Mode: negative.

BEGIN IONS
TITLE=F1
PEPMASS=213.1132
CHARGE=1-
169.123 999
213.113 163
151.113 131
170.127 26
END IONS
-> Ion C11H17O4-, likely [M-H]- of C11H18O4; structure open. (p = 1.00). CE 27.5.
Peak assignments: m/z 213.113 precursor; m/z 169.123 C10H17O2- (loss of CO2); m/z 151.113 C10H15O- (loss of CH2O3)

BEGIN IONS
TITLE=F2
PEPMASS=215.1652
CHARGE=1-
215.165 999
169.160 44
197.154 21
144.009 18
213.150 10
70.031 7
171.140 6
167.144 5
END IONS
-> Ion formula C12H23O3-; adduct and structure open. (p = 1.00). CE 27.5.
Peak assignments: m/z 215.165 precursor; m/z 197.154 C12H21O2- (loss of H2O); m/z 171.140 C10H19O2- (loss of C2H4O); m/z 169.160 C11H21O- (loss of CH2O2); m/z 167.144 C11H19O- (loss of CH4O2)

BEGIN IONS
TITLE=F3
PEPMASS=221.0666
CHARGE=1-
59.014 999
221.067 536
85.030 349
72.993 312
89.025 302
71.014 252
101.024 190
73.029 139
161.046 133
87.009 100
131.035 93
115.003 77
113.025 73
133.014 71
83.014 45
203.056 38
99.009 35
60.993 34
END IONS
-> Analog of 2,3,4,5-tetrahydroxy-6-oxohexanoic acid (O=CC(O)C(O)C(O)C(O)C(=O)O); mass difference +28.0313, +C2H4. That gives C8H14O7 ([M-H]-). The formula is firmer than the structure. CE 27.5.
Peak assignments: m/z 221.067 precursor; m/z 203.056 C8H11O6- (loss of H2O); m/z 161.046 C6H9O5- (loss of C2H4O2); m/z 133.014 C4H5O5- (loss of C4H8O2); m/z 131.035 C5H7O4- (loss of C3H6O3); m/z 115.003 C4H3O4-; m/z 113.025 C5H5O3-; m/z 101.024 C4H5O3-; m/z 99.009 C4H3O3-; m/z 89.025 C3H5O3-; m/z 85.030 C4H5O2-; m/z 83.014 C4H3O2-; m/z 73.029 C3H5O2-; m/z 72.993 C2HO3-; m/z 71.014 C3H3O2-; m/z 59.014 C2H3O2-

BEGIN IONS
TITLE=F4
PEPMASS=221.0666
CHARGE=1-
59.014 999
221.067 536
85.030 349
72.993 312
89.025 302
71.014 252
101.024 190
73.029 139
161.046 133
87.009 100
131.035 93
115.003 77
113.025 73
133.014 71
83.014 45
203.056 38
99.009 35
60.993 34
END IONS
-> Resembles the [M-H]- spectrum of 2,3,4,5-tetrahydroxy-6-oxohexanoic acid (O=CC(O)C(O)C(O)C(O)C(=O)O, m/z 193.0354); the precursor differs by +C2H4. Formula C8H14O7, [M-H]-. The formula is firmer than the structure. CE 27.5.
Peak assignments: m/z 221.067 precursor; m/z 203.056 C8H11O6- (loss of H2O); m/z 161.046 C6H9O5- (loss of C2H4O2); m/z 133.014 C4H5O5- (loss of C4H8O2); m/z 131.035 C5H7O4- (loss of C3H6O3); m/z 115.003 C4H3O4-; m/z 113.025 C5H5O3-; m/z 101.024 C4H5O3-; m/z 99.009 C4H3O3-; m/z 89.025 C3H5O3-; m/z 85.030 C4H5O2-; m/z 83.014 C4H3O2-; m/z 73.029 C3H5O2-; m/z 72.993 C2HO3-; m/z 71.014 C3H3O2-; m/z 59.014 C2H3O2-

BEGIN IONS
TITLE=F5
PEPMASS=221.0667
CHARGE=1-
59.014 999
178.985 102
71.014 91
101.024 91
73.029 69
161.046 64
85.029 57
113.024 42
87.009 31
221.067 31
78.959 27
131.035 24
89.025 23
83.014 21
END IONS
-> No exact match. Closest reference: Rhamnose, CC(O)C(O)C(O)C(O)C=O ([M+HCOO]- 209.0667), shifted by +12.0000 (+C). So [M+HCOO]- of C7H12O5. The scaffold is a hypothesis. CE 27.5.
Peak assignments: m/z 221.067 precursor; m/z 113.024 C5H5O3-; m/z 101.024 C4H5O3-; m/z 89.025 C3H5O3-; m/z 85.029 C4H5O2-; m/z 83.014 C4H3O2-; m/z 73.029 C3H5O2-; m/z 71.014 C3H3O2-; m/z 59.014 C2H3O2-

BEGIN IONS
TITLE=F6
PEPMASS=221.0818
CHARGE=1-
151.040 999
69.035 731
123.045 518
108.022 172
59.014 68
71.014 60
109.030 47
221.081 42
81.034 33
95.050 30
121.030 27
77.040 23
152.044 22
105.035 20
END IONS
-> Ion formula C12H13O4-; adduct and structure open. (p = 0.99). CE 27.5.
Peak assignments: m/z 221.081 precursor; m/z 151.040 C8H7O3- (loss of C4H6O); m/z 123.045 C7H7O2- (loss of C5H6O2); m/z 109.030 C6H5O2-; m/z 108.022 C6H4O2-•; m/z 71.014 C3H3O2-; m/z 69.035 C4H5O-; m/z 59.014 C2H3O2-

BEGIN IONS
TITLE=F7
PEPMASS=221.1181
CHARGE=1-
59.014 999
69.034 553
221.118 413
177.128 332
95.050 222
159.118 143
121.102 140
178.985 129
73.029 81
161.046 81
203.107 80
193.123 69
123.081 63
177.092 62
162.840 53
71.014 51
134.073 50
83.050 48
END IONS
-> Ion C13H17O3-, likely [M-H]- of C13H18O3; structure open. Likely class: Fatty Acyls. (p = 0.96). CE 27.5.
Peak assignments: m/z 221.118 precursor; m/z 203.107 C13H15O2- (loss of H2O); m/z 193.123 C12H17O2- (loss of CO); m/z 177.128 C12H17O- (loss of CO2); m/z 177.092 C11H13O2- (loss of C2H4O); m/z 159.118 C12H15- (loss of CH2O3); m/z 123.081 C8H11O- (loss of C5H6O2); m/z 121.102 C9H13-; m/z 95.050 C6H7O-; m/z 83.050 C5H7O-; m/z 73.029 C3H5O2-; m/z 71.014 C3H3O2-; m/z 69.034 C4H5O-; m/z 59.014 C2H3O2-

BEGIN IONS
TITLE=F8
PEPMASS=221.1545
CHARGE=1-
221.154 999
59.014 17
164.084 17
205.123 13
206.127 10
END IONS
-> Ion formula C14H21O2-; adduct and structure open. (p = 1.00). CE 27.5.
Peak assignments: m/z 221.154 precursor; m/z 205.123 C13H17O2- (loss of CH4); m/z 164.084 C10H12O2-•; m/z 59.014 C2H3O2-
